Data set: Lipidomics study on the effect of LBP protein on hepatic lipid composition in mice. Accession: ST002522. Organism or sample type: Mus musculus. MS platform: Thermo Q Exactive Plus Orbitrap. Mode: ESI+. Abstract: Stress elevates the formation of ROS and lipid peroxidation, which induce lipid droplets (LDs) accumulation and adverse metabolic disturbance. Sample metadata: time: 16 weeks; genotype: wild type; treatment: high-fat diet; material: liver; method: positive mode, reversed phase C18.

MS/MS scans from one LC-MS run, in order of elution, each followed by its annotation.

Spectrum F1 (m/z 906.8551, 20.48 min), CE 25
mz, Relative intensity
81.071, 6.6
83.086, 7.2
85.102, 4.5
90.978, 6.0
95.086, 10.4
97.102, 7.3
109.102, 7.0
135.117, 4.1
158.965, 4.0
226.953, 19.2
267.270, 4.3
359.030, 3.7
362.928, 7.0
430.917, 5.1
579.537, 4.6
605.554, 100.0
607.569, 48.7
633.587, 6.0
Level 3: TG 54:1 | C57H108O6 | [M+NH4]+. Sum composition; the individual chains are not resolved.
Assigned peaks: m/z 81.071 C6H9+ | m/z 83.086 C6H11+ | m/z 85.102 C6H13+ | m/z 95.086 C7H11+ | m/z 97.102 C7H13+ | m/z 109.102 C8H13+ | m/z 135.117 C10H15+ | m/z 267.270 C18H35O+ | m/z 579.537 C37H71O4+ | m/z 605.554 C39H73O4+ | m/z 633.587 C41H77O4+

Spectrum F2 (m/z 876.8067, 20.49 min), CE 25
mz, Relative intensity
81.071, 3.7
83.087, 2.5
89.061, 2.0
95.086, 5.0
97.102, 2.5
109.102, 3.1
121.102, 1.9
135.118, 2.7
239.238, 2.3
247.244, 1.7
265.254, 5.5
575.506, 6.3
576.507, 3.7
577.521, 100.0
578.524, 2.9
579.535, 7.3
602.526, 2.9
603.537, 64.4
[M+NH4]+ of TG 52:2, C55H102O6 (rule-based lipid annotation). Sum composition; the individual chains are not resolved.
Assigned peaks: m/z 95.086 C7H11+ | m/z 265.254 C18H33O+

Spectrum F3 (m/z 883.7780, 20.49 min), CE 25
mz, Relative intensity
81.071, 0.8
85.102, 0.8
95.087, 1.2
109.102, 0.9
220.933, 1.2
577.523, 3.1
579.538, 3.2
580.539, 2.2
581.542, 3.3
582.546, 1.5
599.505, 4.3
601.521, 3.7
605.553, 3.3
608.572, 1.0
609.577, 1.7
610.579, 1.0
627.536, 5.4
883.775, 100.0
Ion C55H104NaO6+, likely [M+Na]+ of C55H104O6; structure open. Likely class: Glycerolipids. (p = 0.98).
Assigned peaks: m/z 81.071 C6H9+ | m/z 85.102 C6H13+ | m/z 95.087 C7H11+ | m/z 109.102 C8H13+ | m/z 599.505 C37H68NaO4+ | m/z 601.521 C37H70NaO4+ | m/z 605.553 C37H74NaO4+ | m/z 627.536 C39H72NaO4+ | m/z 883.775 C55H104NaO6+ precursor

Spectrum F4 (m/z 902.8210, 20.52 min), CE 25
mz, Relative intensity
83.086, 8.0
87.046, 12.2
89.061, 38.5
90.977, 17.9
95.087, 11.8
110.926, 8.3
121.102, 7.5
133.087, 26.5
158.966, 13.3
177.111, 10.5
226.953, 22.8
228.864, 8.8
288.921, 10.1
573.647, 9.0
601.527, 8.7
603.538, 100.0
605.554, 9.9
Level 3: TG 54:3 | C57H104O6 | [M+NH4]+. Sum composition; the individual chains are not resolved.
Assigned peaks: m/z 83.086 C6H11+ | m/z 87.046 C4H7O2+ | m/z 95.087 C7H11+ | m/z 121.102 C9H13+ | m/z 603.538 C39H71O4+ | m/z 605.554 C39H73O4+

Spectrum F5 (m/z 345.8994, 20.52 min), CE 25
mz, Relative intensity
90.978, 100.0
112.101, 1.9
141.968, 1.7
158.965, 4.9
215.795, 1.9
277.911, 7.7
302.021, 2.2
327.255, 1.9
Unassigned.

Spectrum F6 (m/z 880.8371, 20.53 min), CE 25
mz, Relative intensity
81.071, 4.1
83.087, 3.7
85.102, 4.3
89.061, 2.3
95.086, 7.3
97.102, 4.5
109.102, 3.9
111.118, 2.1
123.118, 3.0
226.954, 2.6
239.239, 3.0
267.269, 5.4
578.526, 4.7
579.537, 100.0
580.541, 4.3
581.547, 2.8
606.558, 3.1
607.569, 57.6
Level 3: TG 52:0 | C55H106O6 | [M+NH4]+. Only the total of carbons and double bonds is known.
Assigned peaks: m/z 81.071 C6H9+ | m/z 85.102 C6H13+ | m/z 95.086 C7H11+ | m/z 97.102 C7H13+

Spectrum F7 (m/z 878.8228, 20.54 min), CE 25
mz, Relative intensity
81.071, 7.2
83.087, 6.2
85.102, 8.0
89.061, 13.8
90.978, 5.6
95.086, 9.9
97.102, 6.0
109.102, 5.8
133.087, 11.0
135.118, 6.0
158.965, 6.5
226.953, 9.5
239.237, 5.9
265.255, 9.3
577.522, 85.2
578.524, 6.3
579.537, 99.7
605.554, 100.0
Lipid: TG 52:1 (C55H104O6, [M+NH4]+). Sum composition; the individual chains are not resolved.
Assigned peaks: m/z 81.071 C6H9+ | m/z 83.087 C6H11+ | m/z 85.102 C6H13+ | m/z 95.086 C7H11+ | m/z 97.102 C7H13+ | m/z 109.102 C8H13+ | m/z 135.118 C10H15+ | m/z 265.255 C18H33O+ | m/z 577.522 C37H69O4+ | m/z 605.554 C39H73O4+

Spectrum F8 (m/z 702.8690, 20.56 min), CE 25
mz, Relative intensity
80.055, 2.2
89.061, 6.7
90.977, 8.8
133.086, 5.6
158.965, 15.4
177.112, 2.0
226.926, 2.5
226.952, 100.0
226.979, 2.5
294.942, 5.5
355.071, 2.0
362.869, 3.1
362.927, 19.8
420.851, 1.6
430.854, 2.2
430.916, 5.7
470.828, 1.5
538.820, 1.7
No annotation.

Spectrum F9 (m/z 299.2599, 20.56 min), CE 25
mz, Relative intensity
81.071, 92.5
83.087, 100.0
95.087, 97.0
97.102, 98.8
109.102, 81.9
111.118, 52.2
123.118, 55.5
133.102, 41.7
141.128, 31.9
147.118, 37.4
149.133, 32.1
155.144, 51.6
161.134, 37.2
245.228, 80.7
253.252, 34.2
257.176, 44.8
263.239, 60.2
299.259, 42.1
Composition C18H35O3+; not identified further. (p = 1.00).
Assigned peaks: m/z 81.071 C6H9+ | m/z 83.087 C6H11+ | m/z 95.087 C7H11+ | m/z 97.102 C7H13+ | m/z 109.102 C8H13+ | m/z 111.118 C8H15+ | m/z 123.118 C9H15+ | m/z 133.102 C10H13+ | m/z 141.128 C9H17O+ | m/z 147.118 C11H15+ | m/z 149.133 C11H17+ | m/z 155.144 C10H19O+ | m/z 161.134 C12H17+ | m/z 245.228 C18H29+ loss of 3 H2O | m/z 263.239 C18H31O+ loss of 2 H2O | m/z 299.259 C18H35O3+ precursor

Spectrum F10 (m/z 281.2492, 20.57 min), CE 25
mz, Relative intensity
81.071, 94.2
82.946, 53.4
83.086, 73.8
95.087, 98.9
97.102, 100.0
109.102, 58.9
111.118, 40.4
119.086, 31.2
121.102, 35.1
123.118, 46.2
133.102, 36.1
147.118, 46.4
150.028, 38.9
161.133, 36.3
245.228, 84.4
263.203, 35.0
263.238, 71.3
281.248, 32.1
Composition C18H33O2+; not identified further. Likely class: Fatty Acyls. (p = 1.00).
Assigned peaks: m/z 81.071 C6H9+ | m/z 83.086 C6H11+ | m/z 95.087 C7H11+ | m/z 97.102 C7H13+ | m/z 109.102 C8H13+ | m/z 111.118 C8H15+ | m/z 119.086 C9H11+ | m/z 121.102 C9H13+ | m/z 123.118 C9H15+ | m/z 133.102 C10H13+ | m/z 147.118 C11H15+ | m/z 245.228 C18H29+ loss of 2 H2O | m/z 281.248 C18H33O2+ precursor

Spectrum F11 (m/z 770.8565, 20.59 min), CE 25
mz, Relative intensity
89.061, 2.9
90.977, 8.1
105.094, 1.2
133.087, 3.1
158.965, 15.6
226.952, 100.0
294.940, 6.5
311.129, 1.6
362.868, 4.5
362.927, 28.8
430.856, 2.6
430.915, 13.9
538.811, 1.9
Unassigned.

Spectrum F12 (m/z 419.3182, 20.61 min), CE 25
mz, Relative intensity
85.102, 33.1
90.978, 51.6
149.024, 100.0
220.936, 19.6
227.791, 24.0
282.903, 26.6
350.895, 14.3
No confident match or formula.

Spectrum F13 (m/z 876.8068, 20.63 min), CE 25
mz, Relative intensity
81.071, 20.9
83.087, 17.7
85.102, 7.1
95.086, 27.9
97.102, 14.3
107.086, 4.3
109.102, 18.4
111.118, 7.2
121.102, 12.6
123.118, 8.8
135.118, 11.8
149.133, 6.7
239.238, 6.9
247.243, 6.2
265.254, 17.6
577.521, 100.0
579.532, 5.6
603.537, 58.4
Level 3: TG 52:2 | C55H102O6 | [M+NH4]+.
Assigned peaks: m/z 81.071 C6H9+ | m/z 83.087 C6H11+ | m/z 85.102 C6H13+ | m/z 95.086 C7H11+ | m/z 97.102 C7H13+ | m/z 107.086 C8H11+ | m/z 109.102 C8H13+ | m/z 111.118 C8H15+ | m/z 121.102 C9H13+ | m/z 123.118 C9H15+ | m/z 135.118 C10H15+ | m/z 149.133 C11H17+

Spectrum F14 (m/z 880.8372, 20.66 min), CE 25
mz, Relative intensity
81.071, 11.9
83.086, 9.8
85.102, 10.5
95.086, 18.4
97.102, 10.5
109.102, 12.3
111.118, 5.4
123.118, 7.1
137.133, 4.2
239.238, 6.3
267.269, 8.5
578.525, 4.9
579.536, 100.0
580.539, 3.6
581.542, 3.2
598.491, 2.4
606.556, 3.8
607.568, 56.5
triacylglycerol; TG 52:0; C55H106O6; [M+NH4]+. Sum composition; the individual chains are not resolved.
Assigned peaks: m/z 81.071 C6H9+ | m/z 83.086 C6H11+ | m/z 85.102 C6H13+ | m/z 95.086 C7H11+ | m/z 97.102 C7H13+ | m/z 109.102 C8H13+ | m/z 111.118 C8H15+ | m/z 123.118 C9H15+ | m/z 137.133 C10H17+

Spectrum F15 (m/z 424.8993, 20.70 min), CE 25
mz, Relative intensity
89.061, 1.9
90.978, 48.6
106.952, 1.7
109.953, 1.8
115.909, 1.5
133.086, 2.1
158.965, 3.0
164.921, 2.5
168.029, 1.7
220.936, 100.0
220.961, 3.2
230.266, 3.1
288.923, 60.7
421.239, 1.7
No confident match or formula.

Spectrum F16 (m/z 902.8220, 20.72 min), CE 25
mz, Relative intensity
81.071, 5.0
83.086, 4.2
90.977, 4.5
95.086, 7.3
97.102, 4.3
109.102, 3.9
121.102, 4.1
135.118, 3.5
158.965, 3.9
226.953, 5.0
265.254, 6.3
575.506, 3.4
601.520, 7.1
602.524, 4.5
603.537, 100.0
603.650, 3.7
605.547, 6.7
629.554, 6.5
Lipid: TG 54:3 (C57H104O6, [M+NH4]+). Only the total of carbons and double bonds is known.
Assigned peaks: m/z 81.071 C6H9+ | m/z 83.086 C6H11+ | m/z 95.086 C7H11+ | m/z 97.102 C7H13+ | m/z 121.102 C9H13+ | m/z 265.254 C18H33O+ | m/z 629.554 C41H73O4+

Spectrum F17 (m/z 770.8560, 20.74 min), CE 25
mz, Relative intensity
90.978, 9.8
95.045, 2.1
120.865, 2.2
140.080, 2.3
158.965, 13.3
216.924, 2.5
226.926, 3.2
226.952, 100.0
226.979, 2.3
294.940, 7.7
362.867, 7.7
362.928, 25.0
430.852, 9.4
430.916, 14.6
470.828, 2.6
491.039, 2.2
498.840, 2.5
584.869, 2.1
Unknown.

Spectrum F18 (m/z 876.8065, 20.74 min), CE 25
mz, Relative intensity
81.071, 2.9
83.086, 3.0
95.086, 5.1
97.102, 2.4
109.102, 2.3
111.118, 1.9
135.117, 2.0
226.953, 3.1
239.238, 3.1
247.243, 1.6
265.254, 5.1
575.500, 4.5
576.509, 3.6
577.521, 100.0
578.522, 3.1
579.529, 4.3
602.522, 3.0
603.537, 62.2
Level 3: TG 52:2 | C55H102O6 | [M+NH4]+. Only the total of carbons and double bonds is known.
Assigned peaks: m/z 95.086 C7H11+ | m/z 265.254 C18H33O+

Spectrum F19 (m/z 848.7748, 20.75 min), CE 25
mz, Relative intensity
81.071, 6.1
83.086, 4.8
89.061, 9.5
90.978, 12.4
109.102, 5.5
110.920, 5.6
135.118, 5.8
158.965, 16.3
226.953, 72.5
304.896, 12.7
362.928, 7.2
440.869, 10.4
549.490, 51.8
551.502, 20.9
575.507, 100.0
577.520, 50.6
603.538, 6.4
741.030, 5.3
triacylglycerol; TG 50:2; C53H98O6; [M+NH4]+.
Assigned peaks: m/z 81.071 C6H9+ | m/z 83.086 C6H11+ | m/z 109.102 C8H13+ | m/z 135.118 C10H15+ | m/z 549.490 C35H65O4+ | m/z 575.507 C37H67O4+ | m/z 603.538 C39H71O4+

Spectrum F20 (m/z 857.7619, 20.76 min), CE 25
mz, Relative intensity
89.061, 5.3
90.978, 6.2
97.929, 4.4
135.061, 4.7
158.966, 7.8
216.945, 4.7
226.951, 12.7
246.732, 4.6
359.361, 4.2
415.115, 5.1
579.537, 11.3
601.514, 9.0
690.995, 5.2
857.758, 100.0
Unknown.

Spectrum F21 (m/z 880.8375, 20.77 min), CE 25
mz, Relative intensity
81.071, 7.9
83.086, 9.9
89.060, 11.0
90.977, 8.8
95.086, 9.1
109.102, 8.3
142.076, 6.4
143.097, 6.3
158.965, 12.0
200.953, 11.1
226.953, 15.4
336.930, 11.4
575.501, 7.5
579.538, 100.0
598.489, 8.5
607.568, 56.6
Level 3: TG 52:0 | C55H106O6 | [M+NH4]+. Only the total of carbons and double bonds is known.
Assigned peaks: m/z 81.071 C6H9+ | m/z 83.086 C6H11+ | m/z 95.086 C7H11+ | m/z 109.102 C8H13+ | m/z 579.538 C37H71O4+

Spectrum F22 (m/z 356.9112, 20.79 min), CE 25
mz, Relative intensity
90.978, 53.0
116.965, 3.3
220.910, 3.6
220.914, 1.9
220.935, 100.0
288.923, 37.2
Not annotated.

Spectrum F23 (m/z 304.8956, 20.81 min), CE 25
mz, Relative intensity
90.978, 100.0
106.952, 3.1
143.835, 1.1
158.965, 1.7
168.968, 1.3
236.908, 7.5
No annotation.

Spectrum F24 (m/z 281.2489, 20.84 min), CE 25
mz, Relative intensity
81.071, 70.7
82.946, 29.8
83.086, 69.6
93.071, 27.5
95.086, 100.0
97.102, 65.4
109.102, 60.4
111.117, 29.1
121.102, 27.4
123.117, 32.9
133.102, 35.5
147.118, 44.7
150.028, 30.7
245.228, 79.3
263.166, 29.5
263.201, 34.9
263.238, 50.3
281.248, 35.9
Composition C18H33O2+; not identified further. Likely class: Fatty Acyls. (p = 1.00).
Assigned peaks: m/z 81.071 C6H9+ | m/z 83.086 C6H11+ | m/z 93.071 C7H9+ | m/z 95.086 C7H11+ | m/z 97.102 C7H13+ | m/z 109.102 C8H13+ | m/z 111.117 C8H15+ | m/z 121.102 C9H13+ | m/z 123.117 C9H15+ | m/z 133.102 C10H13+ | m/z 147.118 C11H15+ | m/z 245.228 C18H29+ loss of 2 H2O | m/z 281.248 C18H33O2+ precursor

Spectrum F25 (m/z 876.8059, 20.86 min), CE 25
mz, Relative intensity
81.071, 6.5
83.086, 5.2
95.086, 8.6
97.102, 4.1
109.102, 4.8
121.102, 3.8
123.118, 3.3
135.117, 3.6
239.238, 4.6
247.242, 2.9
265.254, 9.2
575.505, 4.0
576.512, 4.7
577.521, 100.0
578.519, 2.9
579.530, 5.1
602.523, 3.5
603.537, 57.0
Lipid: TG 52:2 (C55H102O6, [M+NH4]+). Sum composition; the individual chains are not resolved.
Assigned peaks: m/z 81.071 C6H9+ | m/z 83.086 C6H11+ | m/z 95.086 C7H11+ | m/z 97.102 C7H13+ | m/z 109.102 C8H13+ | m/z 239.238 C16H31O+

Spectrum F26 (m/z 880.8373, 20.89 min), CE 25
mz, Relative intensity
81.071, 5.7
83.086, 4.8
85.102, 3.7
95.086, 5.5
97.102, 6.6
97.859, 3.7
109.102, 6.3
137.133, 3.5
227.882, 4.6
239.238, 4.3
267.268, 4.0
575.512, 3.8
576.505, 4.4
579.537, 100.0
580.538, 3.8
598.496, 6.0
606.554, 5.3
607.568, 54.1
Lipid: TG 52:0 (C55H106O6, [M+NH4]+). Only the total of carbons and double bonds is known.
Assigned peaks: m/z 81.071 C6H9+ | m/z 83.086 C6H11+ | m/z 95.086 C7H11+ | m/z 97.102 C7H13+ | m/z 109.102 C8H13+ | m/z 239.238 C16H31O+

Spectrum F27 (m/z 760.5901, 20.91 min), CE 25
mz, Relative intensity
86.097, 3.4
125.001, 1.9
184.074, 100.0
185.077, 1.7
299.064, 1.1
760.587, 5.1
PC 34:1, C42H82NO8P, [M+H]+; phosphatidylcholine by its class-specific fragments. Only the total of carbons and double bonds is known.
Assigned peaks: m/z 184.074 C5H15NO4P+ | m/z 760.587 C42H83NO8P+ precursor

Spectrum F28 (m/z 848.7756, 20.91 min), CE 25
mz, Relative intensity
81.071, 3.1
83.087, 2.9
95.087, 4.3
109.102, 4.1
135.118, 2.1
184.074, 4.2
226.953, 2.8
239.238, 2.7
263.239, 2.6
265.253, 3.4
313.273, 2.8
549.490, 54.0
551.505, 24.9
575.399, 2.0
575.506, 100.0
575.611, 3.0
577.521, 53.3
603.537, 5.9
Level 3: TG 50:2 | C53H98O6 | [M+NH4]+. Sum composition; the individual chains are not resolved.
Assigned peaks: m/z 95.087 C7H11+ | m/z 109.102 C8H13+ | m/z 603.537 C39H71O4+

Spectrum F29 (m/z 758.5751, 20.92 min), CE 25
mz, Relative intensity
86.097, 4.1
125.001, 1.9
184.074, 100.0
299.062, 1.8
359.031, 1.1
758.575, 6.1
Lipid: PC 34:2 (C42H80NO8P, [M+H]+).
Assigned peaks: m/z 86.097 C5H12N+ | m/z 184.074 C5H15NO4P+ | m/z 758.575 C42H81NO8P+ precursor
